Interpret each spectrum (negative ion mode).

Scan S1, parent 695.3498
strong (>30%): 59.014 [C2H3O2-] 547.349 [C28H51O10-]
medium (5-30%): 71.014 [C3H3O2-] 85.029 [C4H5O2-] 113.024 [C5H5O3-] 361.296 [C20H41O5-] 487.329 [C26H47O8-] 505.337 565.359 [C28H53O11-] 607.375
weak (<5%): 73.030 83.014 101.024 [C4H5O3-] 116.929 171.139 [C10H19O2-] 547.270
Which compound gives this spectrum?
Composition C32H55O16-; not identified further. Energy setting: 27.5.

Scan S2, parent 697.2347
strong (>30%): 96.960 299.129 [C18H19O4-] 329.139 [C19H21O5-] 535.182 [C26H31O12-]
medium (5-30%): 79.957 148.053 [C9H8O2-•] 162.032 163.040 [C9H7O3-] 178.064 180.043 196.011 198.006 284.105 296.105 [C18H16O4-•] 311.129 [C19H19O4-] 355.118 373.130 [C20H21O7-] 491.193 [C25H31O10-]
What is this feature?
Ion C32H41O17-, likely [M-H]- of C32H42O17; structure open. Energy setting: 27.5.

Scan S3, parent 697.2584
strong (>30%): 59.014 [C2H3O2-] 71.014 [C3H3O2-] 89.024 [C3H5O3-] 101.024 [C4H5O3-] 113.024 [C5H5O3-] 119.035 [C4H7O4-] 161.045 [C6H9O5-] 593.245 611.254 653.289
medium (5-30%): 73.029 [C3H5O2-] 85.029 [C4H5O2-] 87.009 [C3H3O3-] 99.008 131.035 [C5H7O4-] 179.056 [C6H11O6-] 221.067 637.272
What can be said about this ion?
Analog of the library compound (C=CC(C)(CCC=C(C)C(=O)OC)OC1OC(COC(=O)CC(C)(O)CC(=O)O)C(OC2OC(CO)C(O)C(O)C2O)C(O)C1O); mass difference +31.9898, +O2. 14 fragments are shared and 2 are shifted. So [M-H]- of C29H46O19. Treat the relationship as a lead only. Energy setting: 27.5.

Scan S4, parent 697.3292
strong (>30%): 59.014 [C2H3O2-] 653.340 [C30H53O15- (loss of CO2)]
medium (5-30%): 71.014 [C3H3O2-] 73.030 [C3H5O2-] 85.029 [C4H5O2-] 101.024 [C4H5O3-] 113.024 [C5H5O3-]
weak (<5%): 89.024 [C3H5O3-] 161.045
Which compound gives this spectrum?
Tentative composition C31H53O17-. Energy setting: 27.5.

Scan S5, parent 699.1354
strong (>30%): 375.051 [C21H11O7-] 699.135 [precursor]
medium (5-30%): 117.034 [C8H5O-] 159.045 [C10H7O2-] 331.061 [C20H11O5-] 399.050 417.063 [C23H13O8-] 443.040 537.091
weak (<5%): 374.043
Which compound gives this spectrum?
Ion C36H27O15-, likely [M-H]- of C36H28O15; structure open. Class: Flavonoids. Energy setting: 27.5.

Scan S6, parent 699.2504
strong (>30%): 88.988 [C2HO4-] 164.072 206.082 361.166 [C20H25O6-] 699.250 [precursor]
medium (5-30%): 58.030 59.014 [C2H3O2-] 71.014 [C3H3O2-] 75.009 [C2H3O3-] 85.029 [C4H5O2-] 87.009 [C3H3O3-] 89.024 [C3H5O3-] 96.960 99.009 [C4H3O3-] 113.024 [C5H5O3-] 147.045 [C9H7O2-] 165.075 207.086
Identity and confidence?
Composition C32H43O17-; not identified further. Energy setting: 27.5.

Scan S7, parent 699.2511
strong (>30%): 271.097 [C16H15O4-] 301.108 [C17H17O5-] 343.119 [C19H19O6-] 357.097 375.145 [C20H23O7-] 537.199 [C26H33O12-] 699.251 [precursor]
medium (5-30%): 59.014 [C2H3O2-] 165.056 [C9H9O3-] 283.097 [C17H15O4-] 311.056 [C17H11O6-] 313.108 [C18H17O5-] 325.107 326.079 327.051 [C17H11O7-] 342.074 [C18H14O7-•] 345.135 [C19H21O6-] 357.135 [C20H21O6-]
Identity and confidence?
Ion C32H43O17-, likely [M-H]- of C32H44O17; structure open. Energy setting: 27.5.

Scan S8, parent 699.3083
strong (>30%): 59.014 [C2H3O2-] 145.087 [C7H13O3-] 307.140 [C13H23O8-] 347.171 [C16H27O8-]
medium (5-30%): 71.014 [C3H3O2-] 73.029 [C3H5O2-] 89.024 [C3H5O3-] 101.024 [C4H5O3-] 113.024 [C5H5O3-] 119.035 [C4H7O4-] 131.071 [C6H11O3-] 161.045 [C6H9O5-]
weak (<5%): 179.056 [C6H11O6-]
Best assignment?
Tentative composition C30H51O18-. Energy setting: 27.5.

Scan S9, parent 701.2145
strong (>30%): 182.022 [C8H6O5-•] 197.046 [C9H9O5-] 359.098 [C15H19O10-]
medium (5-30%): 138.032 [C7H6O3-•] 153.056 [C8H9O3-] 341.109 [C12H21O11-]
weak (<5%): 89.024 123.009 701.212 [precursor]
What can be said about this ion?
Tentative composition C27H41O21-. Energy setting: 27.5.

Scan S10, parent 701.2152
strong (>30%): 182.022 [C8H6O5-•] 197.046 [C9H9O5-] 359.098 [C15H19O10-]
medium (5-30%): 75.009 [C2H3O3-] 96.970 138.032 [C7H6O3-•] 153.056 [C8H9O3-]
weak (<5%): 135.045 [C8H7O2-] 701.215 [precursor]
What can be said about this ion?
Tentative composition C27H41O21-. Energy setting: 27.5.

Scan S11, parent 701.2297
strong (>30%): 152.011 [C7H4O4-•] 167.035 [C8H7O4-] 539.177 [C25H31O13-]
medium (5-30%): 108.022 [C6H4O2-•] 123.045 [C7H7O2-] 701.226 [precursor]
Annotation?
Ion C31H41O18-, likely [M-H]- of C31H42O18; structure open. Class: Tannins. Energy setting: 27.5.

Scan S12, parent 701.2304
strong (>30%): 152.011 [C7H4O4-•] 167.035 [C8H7O4-] 701.231 [precursor]
medium (5-30%): 108.022 [C6H4O2-•] 123.045 [C7H7O2-]
weak (<5%): 59.014 71.014 113.024 197.045
Annotation?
Ion C31H41O18-, likely [M-H]- of C31H42O18; structure open. Class: Tannins. Energy setting: 27.5.

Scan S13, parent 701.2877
strong (>30%): 59.014 [C2H3O2-] 71.014 [C3H3O2-] 85.029 [C4H5O2-] 89.024 [C3H5O3-] 101.024 [C4H5O3-] 113.024 [C5H5O3-] 597.277 [C26H45O15-] 615.288 [C26H47O16- (loss of C3H2O3)] 657.296 [C28H49O17- (loss of CO2)]
medium (5-30%): 73.029 [C3H5O2-] 83.014 [C4H3O2-] 99.008 [C4H3O3-] 111.008 [C5H3O3-] 119.035 [C4H7O4-] 120.012 125.024 [C6H5O3-] 143.035 [C6H7O4-] 161.046 [C6H9O5-]
What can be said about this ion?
Tentative composition C29H49O19-. Energy setting: 27.5.

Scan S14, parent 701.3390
strong (>30%): 59.014 [C2H3O2-] 71.014 [C3H3O2-] 100.933 101.024 [C4H5O3-] 115.921 701.340 [precursor]
medium (5-30%): 73.029 [C3H5O2-] 83.014 [C4H3O2-] 85.029 [C4H5O2-] 89.024 [C3H5O3-] 99.009 [C4H3O3-] 99.926 113.024 [C5H5O3-] 116.928 119.035 [C4H7O4-] 161.045 [C6H9O5-] 335.223 [C20H31O4-] 657.357
What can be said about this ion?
Ion C34H53O15-, likely [M-H]- of C34H54O15; structure open. Energy setting: 27.5.

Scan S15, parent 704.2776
strong (>30%): 120.045 [C7H6NO-] 192.067 [C10H10NO3-] 236.056 [C11H10NO5-]
medium (5-30%): 71.014 [C3H3O2-] 115.004 [C4H3O4-] 121.029 [C7H5O2-] 148.077 [C9H10NO-] 164.072 [C9H10NO2-] 174.056 [C10H8NO2-]
weak (<5%): 218.046 [C11H8NO4-]
What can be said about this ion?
Formula only (level 4): ion C31H46NO17-; adduct uncertain. Energy setting: 27.5.

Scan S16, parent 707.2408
strong (>30%): 179.035 [C9H7O4-] 239.056 [C11H11O6-]
medium (5-30%): 96.960 107.050 [C7H7O-] 149.061 [C9H9O2-] 177.056 [C10H9O3-]
weak (<5%): 133.065 239.032
Which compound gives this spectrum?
Level 4: C30H43O19-. Energy setting: 27.5.

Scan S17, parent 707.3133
strong (>30%): 59.014 [C2H3O2-] 235.118 [C10H19O6-] 277.129 [C12H21O7-]
medium (5-30%): 71.014 [C3H3O2-] 101.024 [C4H5O3-] 113.024 [C5H5O3-] 161.045 [C6H9O5-] 385.187 [C19H29O8-]
weak (<5%): 73.029 [C3H5O2-] 85.029 [C4H5O2-] 159.029
Annotation?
Tentative composition C32H51O17-. Energy setting: 27.5.

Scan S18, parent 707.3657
strong (>30%): 59.014 [C2H3O2-] 441.301 [C28H41O4-] 663.375 [C36H55O11- (loss of CO2)]
medium (5-30%): 71.014 [C3H3O2-] 73.029 [C3H5O2-] 101.024 [C4H5O3-] 113.025 [C5H5O3-] 621.366 [C34H53O10- (loss of C3H2O3)]
weak (<5%): 83.014 89.025 459.311
Best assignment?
Ion C37H55O13-, likely [M-H]- of C37H56O13; structure open. Class: Steroids and steroid derivatives. Energy setting: 27.5.

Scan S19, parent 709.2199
strong (>30%): 59.014 [C2H3O2-] 71.014 [C3H3O2-] 89.024 [C3H5O3-] 101.024 [C4H5O3-] 136.053 [C8H8O2-•] 665.230 [C28H41O18- (loss of CO2)]
medium (5-30%): 73.029 [C3H5O2-] 85.030 [C4H5O2-] 96.960 97.029 [C5H5O2-] 113.024 [C5H5O3-] 119.035 [C4H7O4-] 125.024 [C6H5O3-] 137.061 [C8H9O2-] 161.045 [C6H9O5-] 221.068 [C8H13O7-] 605.206 623.219 [C26H39O17- (loss of C3H2O3)]
Which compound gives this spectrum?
Ion C29H41O20-, likely [M-H]- of C29H42O20; structure open. Class: Organooxygen compounds. Energy setting: 27.5.

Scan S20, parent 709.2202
strong (>30%): 59.014 [C2H3O2-] 71.014 [C3H3O2-] 89.024 [C3H5O3-] 101.024 [C4H5O3-] 665.231 [C28H41O18- (loss of CO2)]
medium (5-30%): 73.030 [C3H5O2-] 85.030 [C4H5O2-] 113.024 [C5H5O3-] 119.035 [C4H7O4-] 125.024 [C6H5O3-] 131.035 [C5H7O4-] 136.053 [C8H8O2-•] 137.061 [C8H9O2-] 143.035 [C6H7O4-] 161.046 [C6H9O5-] 221.067 [C8H13O7-] 605.209 [C26H37O16-] 623.219 [C26H39O17- (loss of C3H2O3)]
Which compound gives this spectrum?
Composition C29H41O20-; not identified further. Class: Organooxygen compounds. Energy setting: 27.5.

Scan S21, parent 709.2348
strong (>30%): 269.119 [C17H17O3-] 413.160 [C23H25O7-] 431.170 [C23H27O8-] 635.234 [C31H39O14- (loss of C2H2O3)] 709.230 [precursor]
medium (5-30%): 59.014 [C2H3O2-] 71.014 [C3H3O2-] 73.029 [C3H5O2-] 75.008 [C2H3O3-] 85.029 [C4H5O2-] 89.024 [C3H5O3-] 99.009 [C4H3O3-] 101.024 [C4H5O3-] 113.024 [C5H5O3-] 281.118 [C18H17O3-] 443.169 647.236 [C32H39O14- (loss of CH2O3)] 665.251
Annotation?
Ion C33H41O17-, likely [M-H]- of C33H42O17; structure open. Energy setting: 27.5.

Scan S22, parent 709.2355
strong (>30%): 59.014 [C2H3O2-] 73.029 [C3H5O2-] 101.024 [C4H5O3-] 113.024 [C5H5O3-] 161.045 [C6H9O5-] 221.067 [C8H13O7-] 281.118 [C18H17O3-]
medium (5-30%): 71.014 [C3H3O2-] 83.014 [C4H3O2-] 85.029 [C4H5O2-] 89.024 [C3H5O3-] 96.960 119.035 [C4H7O4-] 143.036 [C6H7O4-] 149.045 [C5H9O5-] 151.076 [C9H11O2-] 179.056 [C6H11O6-] 503.192 [C26H31O10-]
Identity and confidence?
Tentative composition C33H41O17-. Energy setting: 27.5.

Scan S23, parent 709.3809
strong (>30%): 443.316 665.392 [C36H57O11- (loss of CO2)]
medium (5-30%): 59.014 [C2H3O2-] 71.014 [C3H3O2-] 74.081 101.024 [C4H5O3-] 286.911 400.985 556.263 623.376 688.636
Which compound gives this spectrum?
Composition C37H57O13-; not identified further. Energy setting: 27.5.

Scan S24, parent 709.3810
strong (>30%): 487.307 [C29H43O6-]
medium (5-30%): 59.014 [C2H3O2-] 469.296 [C29H41O5-] 649.356 709.384 [precursor]
weak (<5%): 407.297 665.340
What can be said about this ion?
Ion C37H57O13-, likely [M+CH3COO]- of C35H54O11; structure open. Energy setting: 27.5.

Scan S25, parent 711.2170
strong (>30%): 119.050 [C8H7O-] 163.040 [C9H7O3-] 325.093 [C15H17O8-]
medium (5-30%): 59.014 [C2H3O2-] 85.029 [C4H5O2-] 111.009 [C5H3O3-] 129.019 [C5H5O4-] 205.036 [C7H9O7-] 223.045 369.083 [C16H17O10-]
weak (<5%): 57.034 [C3H5O-] 89.024 [C3H5O3-] 96.960 101.024
Identity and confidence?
Composition C32H39O18-; not identified further. Energy setting: 27.5.

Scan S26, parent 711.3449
strong (>30%): 59.014 [C2H3O2-] 113.024 [C5H5O3-] 711.346 [precursor]
medium (5-30%): 71.014 [C3H3O2-] 75.009 [C2H3O3-] 85.029 [C4H5O2-] 87.008 [C3H3O3-] 89.024 [C3H5O3-] 99.009 [C4H3O3-] 101.024 [C4H5O3-] 535.315 [C26H47O11-]
weak (<5%): 57.034 [C3H5O-] 72.993 [C2HO3-] 73.029 [C3H5O2-] 119.035 [C4H7O4-] 175.025 [C6H7O6-] 175.051 277.217
Annotation?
Composition C32H55O17-; not identified further. Energy setting: 27.5.

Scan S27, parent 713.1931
strong (>30%): 167.035 [C8H7O4-] 209.045 [C10H9O5-] 239.056 [C11H11O6-] 269.067 [C12H13O7-] 623.163 [C28H31O16- (loss of C3H6O3)] 713.193 [precursor]
medium (5-30%): 85.029 [C4H5O2-] 123.045 [C7H7O2-] 125.024 [C6H5O3-] 137.024 [C7H5O3-] 179.035 [C9H7O4-] 197.046 [C9H9O5-] 281.067 [C13H13O7-] 299.077 389.109 [C16H21O11-] 533.130 [C25H25O13-] 563.142 [C26H27O14-] 653.168
Annotation?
Ion C31H37O19-, likely [M-H]- of C31H38O19; structure open. Energy setting: 27.5.

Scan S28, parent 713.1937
strong (>30%): 85.029 [C4H5O2-] 129.019 [C5H5O4-] 137.024 [C7H5O3-] 223.046 [C7H11O8-] 369.083 [C16H17O10-]
medium (5-30%): 57.034 [C3H5O-] 93.034 [C6H5O-] 111.009 [C5H3O3-] 163.040 [C9H7O3-] 205.035 [C7H9O7-] 299.078 [C13H15O8-]
weak (<5%): 83.014 [C4H3O2-] 96.960 101.024 [C4H5O3-] 181.051 [C9H9O4-] 338.096 354.094 414.986
What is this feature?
Composition C31H37O19-; not identified further. Energy setting: 27.5.

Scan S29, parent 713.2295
strong (>30%): 152.011 [C7H4O4-•] 167.035 [C8H7O4-] 713.230 [precursor]
medium (5-30%): 108.022 [C6H4O2-•] 123.045 [C7H7O2-]
weak (<5%): 59.014 101.024
What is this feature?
Ion C32H41O18-, likely [M-H]- of C32H42O18; structure open. Energy setting: 27.5.

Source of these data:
Species named by the depositors: Selaginella moellendorffii
Acquired on: Q Exactive
Dataset: Reference metabolome of Selaginella moellendorffii, several tissues, redundant spectra removed
